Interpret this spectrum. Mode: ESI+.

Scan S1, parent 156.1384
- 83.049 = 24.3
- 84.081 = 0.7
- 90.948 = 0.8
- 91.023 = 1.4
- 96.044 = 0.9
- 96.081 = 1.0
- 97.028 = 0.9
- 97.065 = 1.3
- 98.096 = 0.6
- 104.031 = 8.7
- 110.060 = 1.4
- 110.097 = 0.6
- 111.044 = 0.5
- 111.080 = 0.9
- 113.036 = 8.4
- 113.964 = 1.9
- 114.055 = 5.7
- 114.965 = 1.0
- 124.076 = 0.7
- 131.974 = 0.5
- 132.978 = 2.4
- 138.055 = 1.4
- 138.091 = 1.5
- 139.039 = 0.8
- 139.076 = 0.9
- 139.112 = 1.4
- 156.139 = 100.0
The ion is C9H18NO+. (p = 0.96). Observed at 0.9 min.
Assigned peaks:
  m/z 83.049 C5H7O+ (loss of C4H11N)
  m/z 96.081 C6H10N+ (loss of C3H8O)
  m/z 97.065 C6H9O+ (loss of C3H9N)
  m/z 139.112 C9H15O+ (loss of NH3)
  m/z 156.139 C9H18NO+ (precursor)

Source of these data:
Source given for the study: environmental samples
Instrument: Q Exactive
Setting: oxycline
Material: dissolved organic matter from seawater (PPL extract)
Extract: solid phase extraction (PPL), methanol
Method: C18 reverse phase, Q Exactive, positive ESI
Data set: Lab ETNP 2017 and 2018
